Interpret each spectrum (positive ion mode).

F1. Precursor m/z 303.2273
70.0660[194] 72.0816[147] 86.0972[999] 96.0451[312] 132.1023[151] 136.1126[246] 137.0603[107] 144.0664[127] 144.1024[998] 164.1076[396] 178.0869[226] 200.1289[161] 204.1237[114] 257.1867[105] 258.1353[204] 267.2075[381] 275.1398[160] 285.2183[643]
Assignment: Ion formula probably C15H31N2O4+. Retention time: 7.8 min.
Annotated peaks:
  70.0660: C4H8N+
  72.0816: C4H10N+
  86.0972: C5H12N+
  96.0451: C5H6NO+
  132.1023: C6H14NO2+
  136.1126: C9H14N+
  137.0603: C8H9O2+
  144.0664: C6H10NO3+
  144.1024: C7H14NO2+
  164.1076: C10H14NO+
  200.1289: C10H18NO3+
  204.1237: C9H18NO4+
  257.1867: C13H25N2O3+
  267.2075: C15H27N2O2+
  285.2183: C15H29N2O3+

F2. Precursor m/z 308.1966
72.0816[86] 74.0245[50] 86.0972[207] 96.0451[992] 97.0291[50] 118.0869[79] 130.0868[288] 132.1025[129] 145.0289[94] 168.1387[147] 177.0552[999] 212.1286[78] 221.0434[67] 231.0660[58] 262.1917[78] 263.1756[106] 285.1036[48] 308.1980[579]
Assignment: Ion formula probably C16H26N3O3+. Retention time: 7.8 min.
Annotated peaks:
  72.0816: C4H10N+
  74.0245: C2H4NO2+
  86.0972: C5H12N+
  96.0451: C5H6NO+
  97.0291: C5H5O2+
  118.0869: C5H12NO2+
  130.0868: C6H12NO2+
  132.1025: C6H14NO2+
  145.0289: C9H5O2+
  168.1387: C10H18NO+
  177.0552: C10H9O3+
  212.1286: C11H18NO3+
  262.1917: C15H24N3O+
  263.1756: C15H23N2O2+
  308.1980: precursor

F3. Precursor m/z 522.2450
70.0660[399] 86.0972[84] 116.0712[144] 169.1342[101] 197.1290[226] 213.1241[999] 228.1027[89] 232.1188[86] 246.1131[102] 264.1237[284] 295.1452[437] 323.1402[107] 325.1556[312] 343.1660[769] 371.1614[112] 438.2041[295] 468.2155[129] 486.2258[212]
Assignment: C25H36N3O9+; most likely C25H35N3O9 as [M+H]+. No structure assigned. Retention time: 7.8 min.
Annotated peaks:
  70.0660: C4H8N+
  86.0972: C5H12N+
  116.0712: C5H10NO2+
  169.1342: C9H17N2O+
  197.1290: C10H17N2O2+
  213.1241: C10H17N2O3+
  228.1027: C14H14NO2+
  232.1188: C10H18NO5+
  246.1131: C14H16NO3+
  264.1237: C14H18NO4+
  295.1452: C18H19N2O2+
  325.1556: C19H21N2O3+
  343.1660: C19H23N2O4+
  371.1614: C20H23N2O5+
  438.2041: C24H28N3O5+
  468.2155: C25H30N3O6+
  486.2258: C25H32N3O7+
Ranked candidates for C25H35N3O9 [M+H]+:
  O=C(CNC(Cc1ccccc1)C(=O)N1CCCC1C(=O)N1CCCC1C(=O)O)C(O)C(O)C(O)CO (in silico), p=16%
  none of these, p=84%

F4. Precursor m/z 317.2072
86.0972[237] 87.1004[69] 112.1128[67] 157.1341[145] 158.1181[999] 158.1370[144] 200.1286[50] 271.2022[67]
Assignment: C15H29N2O5+; most likely C15H28N2O5 as [M+H]+. No structure assigned. Class: Carboxylic acids and derivatives. Retention time: 7.8 min.
Annotated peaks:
  86.0972: C5H12N+
  112.1128: C7H14N+
  157.1341: C8H17N2O+
  158.1181: C8H16NO2+
  200.1286: C10H18NO3+
  271.2022: C14H27N2O3+

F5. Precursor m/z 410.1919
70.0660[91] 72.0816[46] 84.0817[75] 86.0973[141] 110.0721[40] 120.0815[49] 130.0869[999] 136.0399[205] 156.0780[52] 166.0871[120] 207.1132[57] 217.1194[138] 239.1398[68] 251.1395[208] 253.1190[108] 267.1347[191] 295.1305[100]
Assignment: C19H28N3O7+; most likely C19H27N3O7 as [M+H]+. No structure assigned. Retention time: 7.7 min.
Annotated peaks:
  70.0660: C4H8N+
  72.0816: C4H10N+
  84.0817: C5H10N+
  86.0973: C5H12N+
  110.0721: C5H8N3+
  120.0815: C8H10N+
  130.0869: C6H12NO2+
  136.0399: C7H6NO2+
  156.0780: C6H10N3O2+
  166.0871: C9H12NO2+
  207.1132: C11H15N2O2+
  217.1194: C9H17N2O4+
  239.1398: C12H19N2O3+
  251.1395: C13H19N2O3+
  253.1190: C12H17N2O4+
  267.1347: C13H19N2O4+
  295.1305: C14H19N2O5+

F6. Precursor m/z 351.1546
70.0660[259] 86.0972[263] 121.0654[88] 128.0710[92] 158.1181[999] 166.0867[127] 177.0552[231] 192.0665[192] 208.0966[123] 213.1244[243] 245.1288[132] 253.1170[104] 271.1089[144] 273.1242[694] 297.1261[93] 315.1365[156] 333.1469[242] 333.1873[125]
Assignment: Ion formula probably C17H23N2O6+. Retention time: 7.8 min.
Annotated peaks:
  70.0660: C4H8N+
  86.0972: C5H12N+
  121.0654: C8H9O+
  128.0710: C6H10NO2+
  158.1181: C8H16NO2+
  166.0867: C9H12NO2+
  177.0552: C10H9O3+
  192.0665: C10H10NO3+
  213.1244: C10H17N2O3+
  245.1288: C14H17N2O2+
  271.1089: C15H15N2O3+
  273.1242: C15H17N2O3+
  315.1365: C17H19N2O4+
  333.1469: C17H21N2O5+

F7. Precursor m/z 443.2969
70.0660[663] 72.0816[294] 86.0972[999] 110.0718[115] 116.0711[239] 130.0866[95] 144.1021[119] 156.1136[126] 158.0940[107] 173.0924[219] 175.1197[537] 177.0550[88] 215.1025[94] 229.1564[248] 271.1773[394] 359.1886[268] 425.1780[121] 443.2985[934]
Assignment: C20H39N6O5+; most likely C20H38N6O5 as [M+H]+. No structure assigned. Retention time: 7.8 min.
Annotated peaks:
  70.0660: C4H8N+
  72.0816: C4H10N+
  86.0972: C5H12N+
  110.0718: C5H8N3+
  116.0711: C5H10NO2+
  130.0866: C6H12NO2+
  144.1021: C7H14NO2+
  156.1136: C7H14N3O+
  158.0940: C6H12N3O2+
  173.0924: C7H13N2O3+
  175.1197: C6H15N4O2+
  177.0550: C10H9O3+
  229.1564: C11H21N2O3+
  271.1773: C12H23N4O3+
  443.2985: precursor

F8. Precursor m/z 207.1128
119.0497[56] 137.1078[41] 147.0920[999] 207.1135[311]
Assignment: Ion formula C11H15N2O2+; adduct and structure open. Retention time: 7.8 min.
Annotated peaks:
  119.0497: C8H7O+
  137.1078: C8H13N2+
  147.0920: C9H11N2+
  207.1135: precursor

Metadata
Source given for the study: cereal vinegar sediment (food)
MS platform: Q Exactive HF-X
Material: cereal vinegar sediment
Extract: 80% methanol
Method: positive mode, HSS T3, Q Exactive HF-X
Data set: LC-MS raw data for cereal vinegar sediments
Keywords: cereal vinegar sediment, LC-MS
